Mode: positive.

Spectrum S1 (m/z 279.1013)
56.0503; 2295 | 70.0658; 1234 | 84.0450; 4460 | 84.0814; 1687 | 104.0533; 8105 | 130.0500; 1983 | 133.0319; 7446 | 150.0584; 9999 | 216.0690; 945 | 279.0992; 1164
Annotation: gamma-Glutamylmethionine, C10H18N2O5S, [M+H]+, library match (level 2). SMILES C(O)(CCC(N)C(=O)O)=NC(CCSC)C(=O)O Regioisomers cannot be ruled out by MS2. Retention time: 0.5 min.
Peak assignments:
- 56.0503 = C3H6N+
- 84.0450 = C4H6NO+
- 104.0533 = C4H10NS+
- 130.0500 = C5H8NO3+
- 133.0319 = C5H9O2S+ from *C(CCSC)C(=O)O
- 150.0584 = C5H12NO2S+
- 216.0690 = C9H14NO3S+ (loss of CH5NO2)
- 279.0992 = C10H19N2O5S+ precursor

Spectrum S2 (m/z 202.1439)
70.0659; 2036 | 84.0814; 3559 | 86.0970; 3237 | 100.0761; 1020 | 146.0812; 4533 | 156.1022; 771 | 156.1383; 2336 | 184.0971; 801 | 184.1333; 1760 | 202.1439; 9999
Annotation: Composition C10H20NO3+; not identified further. (p = 1.00). Retention time: 0.5 min.
Peak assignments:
- 70.0659 = C4H8N+
- 84.0814 = C5H10N+
- 86.0970 = C5H12N+
- 100.0761 = C5H10NO+
- 146.0812 = C6H12NO3+ (loss of C4H8)
- 156.1022 = C8H14NO2+ (loss of C2H6O)
- 156.1383 = C9H18NO+ (loss of CH2O2)
- 184.1333 = C10H18NO2+ (loss of H2O)
- 202.1439 = C10H20NO3+ precursor

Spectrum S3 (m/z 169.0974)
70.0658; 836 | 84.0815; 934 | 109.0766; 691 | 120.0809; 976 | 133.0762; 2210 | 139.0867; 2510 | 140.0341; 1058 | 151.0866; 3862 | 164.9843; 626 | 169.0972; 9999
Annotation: Ion C8H13N2O2+, likely [M+H]+ of C8H12N2O2; structure open. (p = 0.77). Retention time: 0.5 min.
Peak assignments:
- 70.0658 = C4H8N+ (loss of C4H5NO2)
- 84.0815 = C5H10N+ (loss of C3H3NO2)
- 109.0766 = C6H9N2+ (loss of C2H4O2)
- 133.0762 = C8H9N2+ (loss of 2 H2O)
- 139.0867 = C7H11N2O+ (loss of CH2O)
- 151.0866 = C8H11N2O+ (loss of H2O)
- 169.0972 = C8H13N2O2+ precursor
Chance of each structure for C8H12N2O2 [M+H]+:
- 2-[5-(2-hydroxyethyl)pyrazin-2-yl]ethanol, OCCc1cnc(CCO)cn1, p=0.23
- 2-[3-(2-hydroxyethyl)pyrazin-2-yl]ethanol, OCCc1nccnc1CCO, p=0.19
- not listed, p=0.58

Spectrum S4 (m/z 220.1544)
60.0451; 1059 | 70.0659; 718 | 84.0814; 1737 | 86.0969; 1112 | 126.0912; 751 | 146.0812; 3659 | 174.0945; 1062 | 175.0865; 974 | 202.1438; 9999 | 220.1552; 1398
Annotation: Ion C10H22NO4+, likely [M+H]+ of C10H21NO4; structure open. (p = 0.97). Retention time: 0.5 min.
Peak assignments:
- 60.0451 = C2H6NO+
- 70.0659 = C4H8N+
- 84.0814 = C5H10N+
- 86.0969 = C5H12N+
- 126.0912 = C7H12NO+ (loss of C3H10O3)
- 146.0812 = C6H12NO3+ (loss of C4H10O)
- 202.1438 = C10H20NO3+ (loss of H2O)
- 220.1552 = C10H22NO4+ precursor
Chance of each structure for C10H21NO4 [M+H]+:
- Miglustat, CCCCN1CC(O)C(O)C(O)C1CO, p=0.11
- not listed, p=0.89

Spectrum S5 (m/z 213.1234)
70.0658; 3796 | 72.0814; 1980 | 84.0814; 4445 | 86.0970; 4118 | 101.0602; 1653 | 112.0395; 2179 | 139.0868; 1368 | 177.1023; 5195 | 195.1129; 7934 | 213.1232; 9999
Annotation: Composition C10H17N2O3+; not identified further. (p = 0.97). Retention time: 0.5 min.
Peak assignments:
- 70.0658 = C4H8N+
- 72.0814 = C4H10N+
- 84.0814 = C5H10N+
- 86.0970 = C5H12N+
- 101.0602 = C5H9O2+
- 112.0395 = C5H6NO2+
- 139.0868 = C7H11N2O+ (loss of C3H6O2)
- 177.1023 = C10H13N2O+ (loss of 2 H2O)
- 195.1129 = C10H15N2O2+ (loss of H2O)
- 213.1232 = C10H17N2O3+ precursor

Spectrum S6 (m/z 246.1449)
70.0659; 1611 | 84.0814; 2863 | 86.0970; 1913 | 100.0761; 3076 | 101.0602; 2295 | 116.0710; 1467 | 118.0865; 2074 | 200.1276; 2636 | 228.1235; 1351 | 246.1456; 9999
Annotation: Ion C10H20N3O4+, likely [M+H]+ of C10H19N3O4; structure open. (p = 0.94). Retention time: 0.5 min.
Peak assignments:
- 70.0659 = C4H8N+
- 84.0814 = C5H10N+
- 86.0970 = C5H12N+
- 100.0761 = C5H10NO+
- 101.0602 = C5H9O2+
- 116.0710 = C5H10NO2+
- 118.0865 = C5H12NO2+
- 246.1456 = C10H20N3O4+ precursor

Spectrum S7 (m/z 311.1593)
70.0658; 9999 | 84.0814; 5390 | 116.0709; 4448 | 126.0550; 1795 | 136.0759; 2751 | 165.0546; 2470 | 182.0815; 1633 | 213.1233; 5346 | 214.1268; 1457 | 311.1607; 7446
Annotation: Ion C15H23N2O5+, likely [M+H]+ of C15H22N2O5; structure open. (p = 0.74). Retention time: 0.5 min.
Peak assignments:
- 70.0658 = C4H8N+
- 84.0814 = C5H10N+
- 116.0709 = C5H10NO2+
- 126.0550 = C6H8NO2+
- 136.0759 = C8H10NO+
- 165.0546 = C9H9O3+
- 182.0815 = C9H12NO3+
- 213.1233 = C10H17N2O3+ (loss of C5H6O2)
- 311.1607 = C15H23N2O5+ precursor
Chance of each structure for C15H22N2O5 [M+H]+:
- NCCCCC(NC(Cc1ccc(O)cc1)C(=O)O)C(=O)O, p=0.11
- not listed, p=0.89

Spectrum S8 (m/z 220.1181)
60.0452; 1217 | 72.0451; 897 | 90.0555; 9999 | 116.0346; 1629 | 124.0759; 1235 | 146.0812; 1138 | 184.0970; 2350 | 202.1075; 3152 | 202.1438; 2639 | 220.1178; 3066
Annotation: C9H17NO5, seen as [M+H]+. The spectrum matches pantothenic acid, CC(C)(CO)C(O)C(=O)NCCC(=O)O (MSI level 2). Retention time: 0.5 min.
Peak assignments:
- 72.0451 = C3H6NO+
- 90.0555 = C3H8NO2+
- 116.0346 = C4H6NO3+ from *C(=O)NCCC(=O)O
- 124.0759 = C7H10NO+ (loss of C2H8O4)
- 184.0970 = C9H14NO3+ (loss of 2 H2O)
- 202.1075 = C9H16NO4+ (loss of H2O)
- 220.1178 = C9H18NO5+ precursor

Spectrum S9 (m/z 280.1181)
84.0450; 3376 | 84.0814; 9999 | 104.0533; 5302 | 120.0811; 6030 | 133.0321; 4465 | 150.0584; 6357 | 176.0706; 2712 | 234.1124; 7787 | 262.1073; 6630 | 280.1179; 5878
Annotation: Composition C14H18NO5+; not identified further. (p = 0.99). Retention time: 0.5 min.
Peak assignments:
- 84.0450 = C4H6NO+
- 84.0814 = C5H10N+
- 120.0811 = C8H10N+
- 176.0706 = C10H10NO2+
- 234.1124 = C13H16NO3+ (loss of CH2O2)
- 262.1073 = C14H16NO4+ (loss of H2O)
- 280.1179 = C14H18NO5+ precursor

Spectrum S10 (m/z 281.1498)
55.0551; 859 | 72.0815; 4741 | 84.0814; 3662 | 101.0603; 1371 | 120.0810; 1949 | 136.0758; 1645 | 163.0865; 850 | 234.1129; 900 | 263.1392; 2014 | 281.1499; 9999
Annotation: Ion C14H21N2O4+, likely [M+H]+ of C14H20N2O4; structure open. (p = 0.73). Retention time: 0.5 min.
Peak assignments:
- 55.0551 = C4H7+
- 72.0815 = C4H10N+
- 84.0814 = C5H10N+
- 101.0603 = C5H9O2+
- 120.0810 = C8H10N+
- 136.0758 = C8H10NO+
- 163.0865 = C9H11N2O+
- 234.1129 = C13H16NO3+ (loss of CH5NO)
- 263.1392 = C14H19N2O3+ (loss of H2O)
- 281.1499 = C14H21N2O4+ precursor
Chance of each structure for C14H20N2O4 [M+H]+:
- 2-(5-aminopentanoylamino)-3-(4-hydroxyphenyl)propanoic acid, NCCCCC(=O)NC(Cc1ccc(O)cc1)C(=O)O, p=0.31
- Val-Tyr, CC(C)C(N)C(=O)NC(Cc1ccc(O)cc1)C(=O)O, p=0.08
- not listed, p=0.61

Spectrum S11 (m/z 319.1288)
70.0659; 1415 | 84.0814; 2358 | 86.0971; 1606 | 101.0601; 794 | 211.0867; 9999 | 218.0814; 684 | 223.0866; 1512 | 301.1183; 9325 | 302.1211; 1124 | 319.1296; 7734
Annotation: Ion C16H19N2O5+, likely [M+H]+ of C16H18N2O5; structure open. (p = 0.80). Retention time: 0.6 min.
Peak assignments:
- 70.0659 = C4H8N+
- 84.0814 = C5H10N+
- 86.0971 = C5H12N+
- 101.0601 = C5H9O2+
- 211.0867 = C13H11N2O+
- 218.0814 = C12H12NO3+
- 223.0866 = C14H11N2O+ (loss of C2H8O4)
- 301.1183 = C16H17N2O4+ (loss of H2O)
- 319.1296 = C16H19N2O5+ precursor
Chance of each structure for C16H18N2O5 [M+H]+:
- 1-(9H-pyrido[3,4-b]indol-1-yl)pentane-1,2,3,4,5-pentol, OCC(O)C(O)C(O)C(O)c1nccc2c1[nH]c1ccccc12 (in silico), p=0.11
- OCc1cc2c([nH]c3ccccc32)c(C(O)C(O)C(O)CO)n1, p=0.06
- 1-(1H-perimidin-2-yl)pentane-1,2,3,4,5-pentol, OCC(O)C(O)C(O)C(O)C1=Nc2cccc3cccc(c23)N1, p=0.04
- not listed, p=0.79

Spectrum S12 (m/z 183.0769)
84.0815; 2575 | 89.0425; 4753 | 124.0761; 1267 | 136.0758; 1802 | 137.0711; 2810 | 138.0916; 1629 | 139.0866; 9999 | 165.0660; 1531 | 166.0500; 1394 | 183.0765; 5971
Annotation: Composition C8H11N2O3+; not identified further. (p = 0.97). Retention time: 0.6 min.
Peak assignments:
- 84.0815 = C5H10N+ (loss of C3HNO3)
- 124.0761 = C7H10NO+ (loss of CHNO2)
- 137.0711 = C7H9N2O+ (loss of CH2O2)
- 139.0866 = C7H11N2O+ (loss of CO2)
- 165.0660 = C8H9N2O2+ (loss of H2O)
- 166.0500 = C8H8NO3+ (loss of NH3)
- 183.0765 = C8H11N2O3+ precursor

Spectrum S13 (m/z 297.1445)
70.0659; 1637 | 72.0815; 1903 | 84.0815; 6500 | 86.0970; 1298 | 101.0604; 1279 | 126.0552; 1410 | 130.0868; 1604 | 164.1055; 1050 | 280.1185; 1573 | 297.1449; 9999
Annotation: Composition C14H21N2O5+; not identified further. (p = 0.99). Retention time: 0.6 min.
Peak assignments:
- 70.0659 = C4H8N+
- 72.0815 = C4H10N+
- 84.0815 = C5H10N+
- 86.0970 = C5H12N+
- 101.0604 = C5H9O2+
- 126.0552 = C6H8NO2+
- 130.0868 = C6H12NO2+
- 280.1185 = C14H18NO5+ (loss of NH3)
- 297.1449 = C14H21N2O5+ precursor

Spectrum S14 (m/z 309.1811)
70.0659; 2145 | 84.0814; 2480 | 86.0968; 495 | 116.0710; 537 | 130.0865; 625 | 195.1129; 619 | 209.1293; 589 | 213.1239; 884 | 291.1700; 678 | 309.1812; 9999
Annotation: Composition C16H25N2O4+; not identified further. (p = 0.92). Retention time: 0.6 min.
Peak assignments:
- 70.0659 = C4H8N+
- 84.0814 = C5H10N+
- 86.0968 = C5H12N+
- 116.0710 = C5H10NO2+
- 130.0865 = C6H12NO2+
- 195.1129 = C10H15N2O2+
- 209.1293 = C11H17N2O2+
- 213.1239 = C10H17N2O3+ (loss of C6H8O)
- 291.1700 = C16H23N2O3+ (loss of H2O)
- 309.1812 = C16H25N2O4+ precursor

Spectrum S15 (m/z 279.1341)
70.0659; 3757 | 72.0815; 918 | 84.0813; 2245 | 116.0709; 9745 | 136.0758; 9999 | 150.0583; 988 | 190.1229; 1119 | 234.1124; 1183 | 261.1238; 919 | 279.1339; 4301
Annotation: [M+H]+ of C14H18N2O4. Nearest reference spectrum tyrosyl-proline, NC(Cc1ccc(O)cc1)C(=O)N1CCCC1C(=O)O; the fit is partial, so an isomer is as likely. Retention time: 0.6 min.
Peak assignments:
- 70.0659 = C4H8N+
- 72.0815 = C4H10N+
- 84.0813 = C5H10N+
- 116.0709 = C5H10NO2+
- 136.0758 = C8H10NO+
- 234.1124 = C13H16NO3+ (loss of CH3NO)
- 279.1339 = C14H19N2O4+ precursor

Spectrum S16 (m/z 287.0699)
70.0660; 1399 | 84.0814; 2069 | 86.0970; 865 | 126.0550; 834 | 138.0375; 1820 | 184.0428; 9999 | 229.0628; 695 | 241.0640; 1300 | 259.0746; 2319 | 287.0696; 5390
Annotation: Composition C11H15N2O5S+; not identified further. (p = 0.99). Retention time: 0.6 min.
Peak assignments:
- 70.0660 = C4H8N+
- 84.0814 = C5H10N+
- 86.0970 = C5H12N+
- 126.0550 = C6H8NO2+
- 138.0375 = C7H8NS+
- 184.0428 = C8H10NO2S+
- 241.0640 = C10H13N2O3S+ (loss of CH2O2)
- 259.0746 = C10H15N2O4S+ (loss of CO)
- 287.0696 = C11H15N2O5S+ precursor

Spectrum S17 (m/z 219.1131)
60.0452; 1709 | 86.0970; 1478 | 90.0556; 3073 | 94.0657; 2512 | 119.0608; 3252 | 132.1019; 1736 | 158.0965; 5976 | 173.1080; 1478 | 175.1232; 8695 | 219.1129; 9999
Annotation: Ion C12H15N2O2+, likely [M+H]+ of C12H14N2O2; structure open. (p = 0.77). Retention time: 0.6 min.
Peak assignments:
- 60.0452 = C2H6NO+
- 90.0556 = C3H8NO2+
- 94.0657 = C6H8N+
- 119.0608 = C7H7N2+
- 158.0965 = C11H12N+ (loss of CH3NO2)
- 173.1080 = C11H13N2+ (loss of CH2O2)
- 175.1232 = C11H15N2+ (loss of CO2)
- 219.1129 = C12H15N2O2+ precursor

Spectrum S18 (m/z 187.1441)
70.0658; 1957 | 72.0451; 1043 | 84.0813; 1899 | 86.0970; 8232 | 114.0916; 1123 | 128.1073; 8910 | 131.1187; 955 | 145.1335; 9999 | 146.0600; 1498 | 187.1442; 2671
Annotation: Formula C9H18N2O2, ion [M+H]+. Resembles N-(5-acetamidopentyl)acetamide (CC(=O)NCCCCCNC(C)=O) but not peak for peak; possibly an isomer. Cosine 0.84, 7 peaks. Retention time: 0.7 min.
Peak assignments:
- 72.0451 = C3H6NO+
- 86.0970 = C5H12N+
- 114.0916 = C6H12NO+ (loss of C3H7NO)
- 128.1073 = C7H14NO+ (loss of C2H5NO)
- 131.1187 = C6H15N2O+ (loss of C3H4O)
- 145.1335 = C7H17N2O+ (loss of C2H2O)
- 187.1442 = C9H19N2O2+ precursor

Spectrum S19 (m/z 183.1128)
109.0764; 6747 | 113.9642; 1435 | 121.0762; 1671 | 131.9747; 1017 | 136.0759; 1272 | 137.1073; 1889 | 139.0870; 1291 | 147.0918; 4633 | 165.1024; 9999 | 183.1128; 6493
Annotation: Composition C9H15N2O2+; not identified further. (p = 0.97). Retention time: 0.7 min.
Peak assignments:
- 109.0764 = C6H9N2+ (loss of C3H6O2)
- 121.0762 = C7H9N2+ (loss of C2H6O2)
- 136.0759 = C8H10NO+ (loss of CH5NO)
- 137.1073 = C8H13N2+ (loss of CH2O2)
- 139.0870 = C7H11N2O+ (loss of C2H4O)
- 147.0918 = C9H11N2+ (loss of 2 H2O)
- 165.1024 = C9H13N2O+ (loss of H2O)
- 183.1128 = C9H15N2O2+ precursor

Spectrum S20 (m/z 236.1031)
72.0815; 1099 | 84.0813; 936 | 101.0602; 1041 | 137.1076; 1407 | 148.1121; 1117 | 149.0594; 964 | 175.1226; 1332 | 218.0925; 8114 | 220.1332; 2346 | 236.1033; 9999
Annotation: Best ion formula, uncertain: C11H14N3O3+. (p = 0.63). Retention time: 0.8 min.
Peak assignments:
- 72.0815 = C4H10N+
- 84.0813 = C5H10N+
- 101.0602 = C5H9O2+
- 137.1076 = C8H13N2+ (loss of C3HNO3)
- 148.1121 = C10H14N+ (loss of CN2O3)
- 149.0594 = C9H9O2+ (loss of C2H5N3O)
- 218.0925 = C11H12N3O2+ (loss of H2O)
- 236.1033 = C11H14N3O3+ precursor
Chance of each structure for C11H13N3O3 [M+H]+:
- 4-[(2-oxo-1,3-dihydrobenzimidazol-5-yl)amino]butanoic acid, O=C(O)CCCNc1ccc2[nH]c(=O)[nH]c2c1, p=0.11
- not listed, p=0.89

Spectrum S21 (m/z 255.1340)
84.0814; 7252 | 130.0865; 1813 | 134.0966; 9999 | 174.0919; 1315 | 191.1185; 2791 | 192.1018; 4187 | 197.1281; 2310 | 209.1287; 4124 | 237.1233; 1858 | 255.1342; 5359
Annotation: Ion C12H19N2O4+, likely [M+H]+ of C12H18N2O4; structure open. (p = 0.98). Retention time: 0.8 min.
Peak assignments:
- 84.0814 = C5H10N+
- 130.0865 = C6H12NO2+
- 134.0966 = C9H12N+
- 174.0919 = C11H12NO+ (loss of CH7NO3)
- 191.1185 = C11H15N2O+ (loss of CH2O2 + H2O)
- 192.1018 = C11H14NO2+ (loss of CH5NO2)
- 197.1281 = C10H17N2O2+ (loss of C2H2O2)
- 209.1287 = C11H17N2O2+ (loss of CH2O2)
- 237.1233 = C12H17N2O3+ (loss of H2O)
- 255.1342 = C12H19N2O4+ precursor
Chance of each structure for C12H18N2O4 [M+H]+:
- pyrraline, NC(CCCCn1c(C=O)ccc1CO)C(=O)O, p=0.09
- NC(CCCCn1cccc1C(=O)CO)C(=O)O (in silico), p=0.05
- not listed, p=0.86

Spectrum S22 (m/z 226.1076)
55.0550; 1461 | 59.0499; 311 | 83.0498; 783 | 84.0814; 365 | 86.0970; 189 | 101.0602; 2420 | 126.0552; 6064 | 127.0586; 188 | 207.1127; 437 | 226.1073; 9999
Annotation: Ion C11H16NO4+, likely [M+H]+ of C11H15NO4; structure open. (p = 0.94). Retention time: 0.9 min.
Peak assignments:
- 55.0550 = C4H7+
- 59.0499 = C3H7O+
- 83.0498 = C5H7O+
- 84.0814 = C5H10N+
- 101.0602 = C5H9O2+
- 126.0552 = C6H8NO2+
- 226.1073 = C11H16NO4+ precursor
Chance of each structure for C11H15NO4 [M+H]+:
- 5-(3-hydroxy-2-methyl-4-oxo-1-pyridinyl)pentanoic acid, Cc1c(O)c(=O)ccn1CCCCC(=O)O, p=0.17
- Cc1cc(O)cc(=O)n1CCCCC(=O)O (in silico), p=0.06
- not listed, p=0.77

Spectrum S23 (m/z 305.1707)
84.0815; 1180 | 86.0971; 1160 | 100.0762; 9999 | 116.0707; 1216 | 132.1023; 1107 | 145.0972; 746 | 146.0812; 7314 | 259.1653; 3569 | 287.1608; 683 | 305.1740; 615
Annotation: Ion C13H25N2O6+, likely [M+H]+ of C13H24N2O6; structure open. (p = 0.99). Retention time: 0.9 min.
Peak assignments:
- 84.0815 = C5H10N+
- 86.0971 = C5H12N+
- 100.0762 = C5H10NO+
- 116.0707 = C5H10NO2+
- 132.1023 = C6H14NO2+
- 145.0972 = C6H13N2O2+
- 146.0812 = C6H12NO3+
- 259.1653 = C12H23N2O4+ (loss of CH2O2)
- 287.1608 = C13H23N2O5+ (loss of H2O)
- 305.1740 = C13H25N2O6+ precursor
Chance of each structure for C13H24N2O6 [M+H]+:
- CCC(C)C(NC(=O)C(NC(C)C(=O)O)C(C)O)C(=O)O (in silico), p=0.05
- CCC(C)C(NC(=O)C(C)NC(C(=O)O)C(C)O)C(=O)O (in silico), p=0.05
- not listed, p=0.90

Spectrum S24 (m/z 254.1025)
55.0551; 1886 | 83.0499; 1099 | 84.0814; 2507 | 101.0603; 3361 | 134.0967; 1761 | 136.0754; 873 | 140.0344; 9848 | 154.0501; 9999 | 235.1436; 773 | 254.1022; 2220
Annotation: Composition C12H16NO5+; not identified further. (p = 0.99). Retention time: 0.9 min.
Peak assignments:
- 55.0551 = C4H7+
- 83.0499 = C5H7O+
- 84.0814 = C5H10N+
- 101.0603 = C5H9O2+
- 134.0967 = C9H12N+
- 136.0754 = C8H10NO+
- 140.0344 = C6H6NO3+
- 154.0501 = C7H8NO3+
- 254.1022 = C12H16NO5+ precursor

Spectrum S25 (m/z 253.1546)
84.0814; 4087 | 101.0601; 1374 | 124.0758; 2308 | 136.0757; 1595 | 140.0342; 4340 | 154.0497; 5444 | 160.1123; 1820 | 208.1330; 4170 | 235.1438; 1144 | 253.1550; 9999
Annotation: Best ion formula, uncertain: C13H21N2O3+. (p = 0.57). Retention time: 1.0 min.
Peak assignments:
- 84.0814 = C5H10N+
- 101.0601 = C5H9O2+
- 124.0758 = C7H10NO+
- 136.0757 = C8H10NO+
- 140.0342 = C6H6NO3+
- 154.0497 = C7H8NO3+ (loss of C6H13N)
- 160.1123 = C11H14N+ (loss of C2H7NO3)
- 208.1330 = C12H18NO2+ (loss of CH3NO)
- 235.1438 = C13H19N2O2+ (loss of H2O)
- 253.1550 = C13H21N2O3+ precursor

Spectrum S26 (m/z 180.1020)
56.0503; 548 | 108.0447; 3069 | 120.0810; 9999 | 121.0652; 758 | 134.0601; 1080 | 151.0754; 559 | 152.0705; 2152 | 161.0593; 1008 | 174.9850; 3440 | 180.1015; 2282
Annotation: Ion C10H14NO2+, likely [M+H]+ of C10H13NO2; structure open. (p = 0.93). Retention time: 1.3 min.
Peak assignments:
- 56.0503 = C3H6N+
- 108.0447 = C6H6NO+ (loss of C4H8O)
- 120.0810 = C8H10N+ (loss of C2H4O2)
- 121.0652 = C8H9O+ (loss of C2H5NO)
- 134.0601 = C8H8NO+ (loss of C2H6O)
- 151.0754 = C9H11O2+ (loss of CH3N)
- 152.0705 = C8H10NO2+ (loss of C2H4)
- 180.1015 = C10H14NO2+ precursor
Chance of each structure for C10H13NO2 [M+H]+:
- N-[4-(2-hydroxyethyl)phenyl]acetamide, CC(=O)Nc1ccc(CCO)cc1, p=0.06
- Methyl l-phenylalaninate, COC(=O)C(N)Cc1ccccc1, p=0.04
- not listed, p=0.90

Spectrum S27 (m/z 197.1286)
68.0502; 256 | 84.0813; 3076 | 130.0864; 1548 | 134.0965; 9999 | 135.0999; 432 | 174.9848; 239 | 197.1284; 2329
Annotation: Composition C10H17N2O2+; not identified further. (p = 1.00). Retention time: 1.3 min.
Peak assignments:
- 84.0813 = C5H10N+
- 130.0864 = C6H12NO2+ (loss of C4H5N)
- 134.0965 = C9H12N+ (loss of CH5NO2)
- 197.1284 = C10H17N2O2+ precursor

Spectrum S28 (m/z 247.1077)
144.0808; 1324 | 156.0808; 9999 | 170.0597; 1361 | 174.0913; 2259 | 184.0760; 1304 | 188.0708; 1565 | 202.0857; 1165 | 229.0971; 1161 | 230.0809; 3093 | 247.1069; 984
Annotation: Ion C13H15N2O3+, likely [M+H]+ of C13H14N2O3; structure open. (p = 0.95). Retention time: 1.4 min.
Peak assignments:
- 144.0808 = C10H10N+
- 156.0808 = C11H10N+ (loss of C2H5NO3)
- 170.0597 = C11H8NO+ (loss of C2H7NO2)
- 174.0913 = C11H12NO+ (loss of C2H3NO2)
- 184.0760 = C12H10NO+ (loss of CH5NO2)
- 188.0708 = C11H10NO2+ (loss of C2H5NO)
- 202.0857 = C12H12NO2+ (loss of CH3NO)
- 229.0971 = C13H13N2O2+ (loss of H2O)
- 230.0809 = C13H12NO3+ (loss of NH3)
- 247.1069 = C13H15N2O3+ precursor
Chance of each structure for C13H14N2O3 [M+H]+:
- O=C(O)C1Cc2c([nH]c3ccccc23)C(CO)N1, p=0.43
- 2-amino-5-(1H-indol-3-yl)-4-oxopentanoic acid, NC(CC(=O)Cc1c[nH]c2ccccc12)C(=O)O, p=0.04
- not listed, p=0.53

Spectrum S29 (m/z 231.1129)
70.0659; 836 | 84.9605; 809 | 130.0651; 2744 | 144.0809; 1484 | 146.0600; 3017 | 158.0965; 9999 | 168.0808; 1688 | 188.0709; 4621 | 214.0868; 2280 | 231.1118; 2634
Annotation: Putatively Tetrahydroharman-3-carboxylic acid (C13H14N2O2, [M+H]+): CC1NC(C(=O)O)Cc2c1[nH]c1ccccc21. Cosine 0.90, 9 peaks. Retention time: 1.8 min.
Peak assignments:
- 130.0651 = C9H8N+ indolylmethyl (quinolinium)
- 144.0809 = C10H10N+ (loss of C3H5NO2)
- 146.0600 = C9H8NO+ (loss of C4H7NO)
- 158.0965 = C11H12N+ (loss of C2H3NO2)
- 168.0808 = C12H10N+ (loss of CH5NO2)
- 188.0709 = C11H10NO2+ (loss of C2H5N)
- 214.0868 = C13H12NO2+ (loss of NH3)
- 231.1118 = C13H15N2O2+ precursor

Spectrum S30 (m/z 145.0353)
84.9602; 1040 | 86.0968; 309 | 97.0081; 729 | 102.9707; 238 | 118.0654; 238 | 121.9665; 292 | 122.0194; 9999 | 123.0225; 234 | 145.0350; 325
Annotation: No annotation. Retention time: 2.0 min.

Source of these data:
Species: Rattus norvegicus
Mass spectrometer: Q Exactive
Material: feces
Extract: methanol-water methanol-water (1:1)
Time: time point 1
Treatment: control diet
Strain: Sprague Dawley
Latitude and longitude as deposited: 42.06 N, 87.67 W
Method: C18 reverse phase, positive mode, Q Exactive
Data set: ONR Primary - Stool and Plasma
Tags: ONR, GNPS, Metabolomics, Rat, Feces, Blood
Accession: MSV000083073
